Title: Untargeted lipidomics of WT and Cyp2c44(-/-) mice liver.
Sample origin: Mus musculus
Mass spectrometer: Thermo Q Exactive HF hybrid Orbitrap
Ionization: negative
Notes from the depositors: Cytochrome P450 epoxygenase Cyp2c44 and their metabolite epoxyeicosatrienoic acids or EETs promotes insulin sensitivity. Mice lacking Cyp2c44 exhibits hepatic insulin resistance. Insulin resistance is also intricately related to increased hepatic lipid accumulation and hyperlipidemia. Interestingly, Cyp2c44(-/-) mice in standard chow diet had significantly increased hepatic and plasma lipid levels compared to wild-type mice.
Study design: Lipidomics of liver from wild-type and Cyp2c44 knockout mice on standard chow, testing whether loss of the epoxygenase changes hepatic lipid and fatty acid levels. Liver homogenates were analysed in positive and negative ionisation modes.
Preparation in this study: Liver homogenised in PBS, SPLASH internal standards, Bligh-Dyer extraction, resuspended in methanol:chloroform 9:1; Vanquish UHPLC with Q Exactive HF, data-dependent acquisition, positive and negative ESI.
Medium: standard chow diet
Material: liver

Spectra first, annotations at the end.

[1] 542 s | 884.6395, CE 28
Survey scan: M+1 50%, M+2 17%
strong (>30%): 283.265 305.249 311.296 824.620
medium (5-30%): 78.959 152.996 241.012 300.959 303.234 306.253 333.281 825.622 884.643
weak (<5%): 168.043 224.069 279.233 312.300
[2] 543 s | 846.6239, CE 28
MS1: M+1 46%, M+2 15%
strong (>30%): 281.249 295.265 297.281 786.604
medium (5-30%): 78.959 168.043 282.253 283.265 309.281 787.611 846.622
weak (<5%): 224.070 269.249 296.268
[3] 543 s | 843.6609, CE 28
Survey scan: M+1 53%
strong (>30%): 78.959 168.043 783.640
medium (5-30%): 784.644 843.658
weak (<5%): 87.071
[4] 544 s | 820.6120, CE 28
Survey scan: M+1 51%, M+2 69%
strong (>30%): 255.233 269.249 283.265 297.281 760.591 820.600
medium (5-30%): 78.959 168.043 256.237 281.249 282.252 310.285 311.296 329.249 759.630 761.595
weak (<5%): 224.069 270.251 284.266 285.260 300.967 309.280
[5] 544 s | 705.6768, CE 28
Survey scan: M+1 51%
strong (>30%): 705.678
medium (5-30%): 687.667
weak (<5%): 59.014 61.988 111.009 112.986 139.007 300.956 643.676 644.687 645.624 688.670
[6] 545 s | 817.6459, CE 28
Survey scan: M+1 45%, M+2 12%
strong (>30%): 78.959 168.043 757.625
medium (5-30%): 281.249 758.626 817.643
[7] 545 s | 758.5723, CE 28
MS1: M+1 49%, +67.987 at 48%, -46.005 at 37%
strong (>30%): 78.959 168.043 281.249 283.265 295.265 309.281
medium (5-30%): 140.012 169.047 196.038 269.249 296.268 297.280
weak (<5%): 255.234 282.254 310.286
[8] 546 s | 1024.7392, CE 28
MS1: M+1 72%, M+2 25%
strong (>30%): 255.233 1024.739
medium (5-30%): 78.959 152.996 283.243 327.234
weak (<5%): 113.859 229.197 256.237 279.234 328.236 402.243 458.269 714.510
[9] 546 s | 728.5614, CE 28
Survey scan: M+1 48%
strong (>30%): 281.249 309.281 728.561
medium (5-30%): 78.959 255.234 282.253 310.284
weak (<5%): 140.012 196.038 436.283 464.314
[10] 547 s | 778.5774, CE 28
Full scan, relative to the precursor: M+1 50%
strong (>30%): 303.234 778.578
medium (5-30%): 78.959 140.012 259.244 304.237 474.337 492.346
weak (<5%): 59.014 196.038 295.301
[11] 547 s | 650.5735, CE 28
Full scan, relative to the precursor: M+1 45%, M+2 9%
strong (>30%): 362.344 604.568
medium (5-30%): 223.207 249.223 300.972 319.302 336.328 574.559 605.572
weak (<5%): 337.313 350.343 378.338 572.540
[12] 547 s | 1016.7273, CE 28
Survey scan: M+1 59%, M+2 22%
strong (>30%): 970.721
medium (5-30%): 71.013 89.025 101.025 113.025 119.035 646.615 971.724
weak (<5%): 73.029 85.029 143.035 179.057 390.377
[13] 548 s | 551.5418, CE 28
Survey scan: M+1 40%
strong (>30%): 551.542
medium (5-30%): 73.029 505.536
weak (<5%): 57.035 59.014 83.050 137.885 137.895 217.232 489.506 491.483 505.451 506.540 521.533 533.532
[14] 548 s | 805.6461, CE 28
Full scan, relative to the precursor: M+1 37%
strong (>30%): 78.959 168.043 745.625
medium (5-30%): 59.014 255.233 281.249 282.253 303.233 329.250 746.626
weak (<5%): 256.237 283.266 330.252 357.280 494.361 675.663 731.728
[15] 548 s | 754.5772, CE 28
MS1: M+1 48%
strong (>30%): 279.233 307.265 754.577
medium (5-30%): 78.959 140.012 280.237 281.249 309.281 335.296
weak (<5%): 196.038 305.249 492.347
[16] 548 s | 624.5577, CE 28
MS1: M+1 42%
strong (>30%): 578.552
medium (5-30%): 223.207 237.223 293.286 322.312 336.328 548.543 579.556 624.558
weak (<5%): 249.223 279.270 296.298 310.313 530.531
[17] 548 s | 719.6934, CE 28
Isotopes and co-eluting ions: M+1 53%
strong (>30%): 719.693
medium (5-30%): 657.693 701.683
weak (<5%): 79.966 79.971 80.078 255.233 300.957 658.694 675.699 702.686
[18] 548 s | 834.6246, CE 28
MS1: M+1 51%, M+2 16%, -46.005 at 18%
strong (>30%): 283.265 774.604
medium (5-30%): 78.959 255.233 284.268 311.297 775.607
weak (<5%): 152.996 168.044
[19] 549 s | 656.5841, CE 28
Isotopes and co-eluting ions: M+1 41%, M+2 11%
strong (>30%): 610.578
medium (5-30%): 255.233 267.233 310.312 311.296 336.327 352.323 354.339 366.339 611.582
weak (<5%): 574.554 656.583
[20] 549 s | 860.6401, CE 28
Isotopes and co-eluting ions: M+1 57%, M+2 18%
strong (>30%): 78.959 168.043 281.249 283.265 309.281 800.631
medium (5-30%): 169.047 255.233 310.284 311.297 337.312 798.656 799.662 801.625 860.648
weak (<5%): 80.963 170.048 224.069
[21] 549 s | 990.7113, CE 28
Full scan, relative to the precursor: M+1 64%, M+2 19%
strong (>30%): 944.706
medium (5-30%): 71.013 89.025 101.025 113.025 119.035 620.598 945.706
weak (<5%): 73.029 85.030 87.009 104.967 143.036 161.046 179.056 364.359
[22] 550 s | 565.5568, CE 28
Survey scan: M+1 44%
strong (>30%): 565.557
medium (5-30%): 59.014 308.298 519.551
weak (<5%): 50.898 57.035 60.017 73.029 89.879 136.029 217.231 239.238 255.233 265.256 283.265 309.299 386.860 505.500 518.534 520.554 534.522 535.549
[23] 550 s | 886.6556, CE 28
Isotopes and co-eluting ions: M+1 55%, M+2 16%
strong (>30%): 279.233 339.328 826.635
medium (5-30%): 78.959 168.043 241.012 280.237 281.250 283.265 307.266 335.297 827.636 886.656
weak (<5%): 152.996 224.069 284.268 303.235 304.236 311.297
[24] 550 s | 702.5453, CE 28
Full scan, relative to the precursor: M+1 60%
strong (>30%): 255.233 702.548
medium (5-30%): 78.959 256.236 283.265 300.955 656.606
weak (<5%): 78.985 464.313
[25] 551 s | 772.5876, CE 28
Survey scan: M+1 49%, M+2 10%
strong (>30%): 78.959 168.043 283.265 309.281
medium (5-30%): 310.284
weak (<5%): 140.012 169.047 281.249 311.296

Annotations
1 (884.6395): [M+HCOO]- of PC 40:3, C48H90NO8P (rule-based lipid annotation).
Fragment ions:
- 78.959 = O3P-
- 152.996 = C3H6O5P-
- 241.012 = C6H10O8P-
- 279.233 = C18H31O2-
- 283.265 = C18H35O2-
- 303.234 = C20H31O2-
- 305.249 = C20H33O2-
- 311.296 = C20H39O2-
- 333.281 = C22H37O2-
- 824.620 = C47H87NO8P- (loss of C2H4O2)
- 884.643 = precursor
2 (846.6239): Lipid: PC 37:1 (C45H88NO8P, [M+HCOO]-).
Fragment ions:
- 78.959 = O3P-
- 168.043 = C4H11NO4P-
- 281.249 = C18H33O2-
- 283.265 = C18H35O2-
- 295.265 = C19H35O2-
- 297.281 = C19H37O2-
- 309.281 = C20H37O2-
- 786.604 = C44H85NO8P- (loss of C2H4O2)
- 846.622 = precursor
3 (843.6609): Level 3: SM 41:2;O2 | C46H91N2O6P | [M+HCOO]-. Only the total of carbons and double bonds is known.
Fragment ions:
- 78.959 = O3P-
- 168.043 = C4H11NO4P-
- 783.640 = C45H88N2O6P- (loss of C2H4O2)
- 843.658 = precursor
4 (820.6120): phosphatidylcholine; PC 35:0; C43H86NO8P; [M+HCOO]-. Only the total of carbons and double bonds is known.
Fragment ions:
- 78.959 = O3P-
- 168.043 = C4H11NO4P-
- 224.069 = C7H15NO5P-
- 255.233 = C16H31O2-
- 269.249 = C17H33O2-
- 281.249 = C18H33O2-
- 283.265 = C18H35O2-
- 285.260 = C21H33-
- 297.281 = C19H37O2-
- 309.280 = C20H37O2-
- 311.296 = C20H39O2-
- 329.249 = C22H33O2-
- 820.600 = precursor
5 (705.6768): C46H89O4-; most likely C46H90O4 as [M-H]-. No structure assigned. Confidence 0.93.
Fragment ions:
- 111.009 = C5H3O3-
- 643.676 = C45H87O- (loss of CH2O3)
- 687.667 = C46H87O3- (loss of H2O)
- 705.678 = precursor
6 (817.6459): [M+HCOO]- of SM 39:1;O2, C44H89N2O6P (rule-based lipid annotation). Only the total of carbons and double bonds is known.
Fragment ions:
- 78.959 = O3P-
- 168.043 = C4H11NO4P-
- 281.249 = C18H33O2-
- 757.625 = C43H86N2O6P- (loss of C2H4O2)
- 817.643 = precursor
7 (758.5723): PE 37:1, C42H82NO8P, [M-H]-; phosphatidylethanolamine by its class-specific fragments.
Fragment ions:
- 78.959 = O3P-
- 140.012 = C2H7NO4P-
- 168.043 = C4H11NO4P-
- 196.038 = C5H11NO5P-
- 269.249 = C17H33O2-
- 281.249 = C18H33O2-
- 283.265 = C18H35O2-
- 295.265 = C19H35O2-
- 297.280 = C19H37O2-
- 309.281 = C20H37O2-
8 (1024.7392): C61H103NO9P-; most likely C61H104NO9P as [M-H]-. No structure assigned. Class: Glycerophospholipids.
Fragment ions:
- 78.959 = O3P-
- 152.996 = C3H6O5P-
- 229.197 = C17H25-
- 255.233 = C16H31O2-
- 279.234 = C18H31O2-
- 283.243 = C21H31-
- 327.234 = C22H31O2-
- 402.243 = C20H37NO5P-
- 458.269 = C23H41NO6P-
- 1024.739 = precursor
Structure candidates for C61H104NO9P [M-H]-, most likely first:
- CCC=CCC=CCC=CCC=CCC=CCC=CCCC(=O)OC(COC(=O)CCCCCCCCCCCCCCC)COP(=O)(O)OCCNC(=O)CCCCCCCC=CCC=CCCCCC (0.44)
- CCC=CCC=CCC=CCC=CCC=CCC=CCCC(=O)OCC(COP(=O)(O)OCCNC(=O)CCCCCCCC=CCC=CCCCCC)OC(=O)CCCCCCCCCCCCCCC (0.21)
- something else (0.35)
9 (728.5614): Lipid PE O-36:2 (C41H80NO7P, [M-H]-); chains and positions are not fixed.
Fragment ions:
- 78.959 = O3P-
- 140.012 = C2H7NO4P-
- 196.038 = C5H11NO5P-
- 255.234 = C16H31O2-
- 281.249 = C18H33O2-
- 309.281 = C20H37O2-
- 436.283 = C21H43NO6P-
- 464.314 = C23H47NO6P-
- 728.561 = precursor
10 (778.5774): C45H81NO7P-; most likely C45H82NO7P as [M-H]-. No structure assigned.
Fragment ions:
- 78.959 = O3P-
- 140.012 = C2H7NO4P-
- 196.038 = C5H11NO5P-
- 259.244 = C19H31-
- 303.234 = C20H31O2-
- 474.337 = C25H49NO5P-
- 492.346 = C25H51NO6P-
- 778.578 = precursor
11 (650.5735): The ion is C40H76NO5-.
Fragment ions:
- 223.207 = C15H27O-
- 249.223 = C17H29O-
- 319.302 = C22H39O-
- 336.328 = C22H42NO-
- 337.313 = C22H41O2-
- 350.343 = C23H44NO-
- 362.344 = C24H44NO-
- 378.338 = C24H44NO2-
- 574.559 = C38H72NO2- (loss of C2H4O3)
- 604.568 = C39H74NO3- (loss of CH2O2)
12 (1016.7273): The ion is C55H102NO15-. Confidence 0.95.
Fragment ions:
- 71.013 = C3H3O2-
- 85.029 = C4H5O2-
- 89.025 = C3H5O3-
- 101.025 = C4H5O3-
- 113.025 = C5H5O3-
- 119.035 = C4H7O4-
- 646.615 = C42H80NO3-
- 970.721 = C54H100NO13- (loss of CH2O2)
13 (551.5418): The ion is C36H71O3-. Class: Fatty Acyls. Confidence 0.99.
Fragment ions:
- 57.035 = C3H5O-
- 59.014 = C2H3O2-
- 73.029 = C3H5O2-
- 489.506 = C34H65O- (loss of C2H6O2)
- 505.536 = C35H69O- (loss of CH2O2)
- 533.532 = C36H69O2- (loss of H2O)
- 551.542 = precursor
14 (805.6461): Lipid: SM 38:0;O2 (C43H89N2O6P, [M+HCOO]-).
Fragment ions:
- 59.014 = C2H3O2-
- 78.959 = O3P-
- 168.043 = C4H11NO4P-
- 255.233 = C16H31O2-
- 281.249 = C18H33O2-
- 303.233 = C20H31O2-
- 329.250 = C22H33O2-
- 745.625 = C42H86N2O6P- (loss of C2H4O2)
15 (754.5772): C43H81NO7P-; most likely C43H82NO7P as [M-H]-. No structure assigned. Confidence 0.96.
Fragment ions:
- 78.959 = O3P-
- 140.012 = C2H7NO4P-
- 196.038 = C5H11NO5P-
- 279.233 = C18H31O2-
- 281.249 = C18H33O2-
- 307.265 = C20H35O2-
- 309.281 = C20H37O2-
- 335.296 = C22H39O2-
- 492.347 = C25H51NO6P-
- 754.577 = precursor
16 (624.5577): The ion is C38H74NO5-. Class: Sphingolipids.
Fragment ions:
- 223.207 = C15H27O-
- 237.223 = C16H29O-
- 293.286 = C20H37O-
- 310.313 = C20H40NO-
- 322.312 = C21H40NO-
- 336.328 = C22H42NO-
- 548.543 = C36H70NO2- (loss of C2H4O3)
- 578.552 = C37H72NO3- (loss of CH2O2)
- 624.558 = precursor
17 (719.6934): C47H91O4-; most likely C47H92O4 as [M-H]-. No structure assigned. Confidence 0.96.
Fragment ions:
- 255.233 = C16H31O2-
- 657.693 = C46H89O- (loss of CH2O3)
- 701.683 = C47H89O3- (loss of H2O)
- 719.693 = precursor
Structure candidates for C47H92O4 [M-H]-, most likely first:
- heptatetracontanedioic acid, O=C(O)CCCCCCCCCCCCCCCCCCCCCCCCCCCCCCCCCCCCCCCCCCCCCC(=O)O (0.14)
- 2,2-bis(18-methylnonadecyl)heptanedioic acid, CC(C)CCCCCCCCCCCCCCCCCC(CCCCCCCCCCCCCCCCCC(C)C)(CCCCC(=O)O)C(=O)O (0.08)
- something else (0.78)
18 (834.6246): Level 3: PC 18:0_18:0 | C44H88NO8P | [M+HCOO]-.
Fragment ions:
- 78.959 = O3P-
- 168.044 = C4H11NO4P-
- 255.233 = C16H31O2-
- 283.265 = C18H35O2-
- 311.297 = C20H39O2-
- 774.604 = C43H85NO8P- (loss of C2H4O2)
19 (656.5841): The ion is C39H78NO6-.
Fragment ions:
- 255.233 = C16H31O2-
- 267.233 = C17H31O2-
- 310.312 = C20H40NO-
- 311.296 = C20H39O2-
- 336.327 = C22H42NO-
- 352.323 = C22H42NO2-
- 354.339 = C22H44NO2-
- 366.339 = C23H44NO2-
- 610.578 = C38H76NO4- (loss of CH2O2)
- 656.583 = precursor
20 (860.6401): The ion is C47H91NO10P-.
Fragment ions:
- 78.959 = O3P-
- 168.043 = C4H11NO4P-
- 255.233 = C16H31O2-
- 281.249 = C18H33O2-
- 283.265 = C18H35O2-
- 309.281 = C20H37O2-
- 311.297 = C20H39O2-
- 337.312 = C22H41O2-
- 860.648 = precursor
21 (990.7113): The ion is C53H100NO15-.
Fragment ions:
- 71.013 = C3H3O2-
- 73.029 = C3H5O2-
- 89.025 = C3H5O3-
- 101.025 = C4H5O3-
- 113.025 = C5H5O3-
- 119.035 = C4H7O4-
- 620.598 = C40H78NO3-
- 944.706 = C52H98NO13- (loss of CH2O2)
22 (565.5568): The ion is C37H73O3-. Confidence 0.94.
Fragment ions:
- 57.035 = C3H5O-
- 59.014 = C2H3O2-
- 73.029 = C3H5O2-
- 239.238 = C16H31O-
- 255.233 = C16H31O2-
- 283.265 = C18H35O2-
- 505.500 = C34H65O2- (loss of C3H8O)
- 519.551 = C36H71O- (loss of CH2O2)
- 565.557 = precursor
23 (886.6556): Head-group and chain ions give phosphatidylcholine: PC 18:2_22:0, C48H92NO8P, [M+HCOO]-. Double-bond positions are not determined.
Fragment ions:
- 78.959 = O3P-
- 168.043 = C4H11NO4P-
- 241.012 = C6H10O8P-
- 279.233 = C18H31O2-
- 283.265 = C18H35O2-
- 307.266 = C20H35O2-
- 311.297 = C20H39O2-
- 335.297 = C22H39O2-
- 339.328 = C22H43O2-
- 826.635 = C47H89NO8P- (loss of C2H4O2)
- 886.656 = precursor
24 (702.5453): The ion is C39H77NO7P-. Class: Glycerophospholipids.
Fragment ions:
- 78.959 = O3P-
- 255.233 = C16H31O2-
- 283.265 = C18H35O2-
- 702.548 = precursor
25 (772.5876): phosphatidylethanolamine; PE 18:0_20:1; C43H84NO8P; [M-H]-. Chain lengths come from the fragments; sn-positions and double-bond positions are open.
Fragment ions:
- 78.959 = O3P-
- 168.043 = C4H11NO4P-
- 283.265 = C18H35O2-
- 309.281 = C20H37O2-
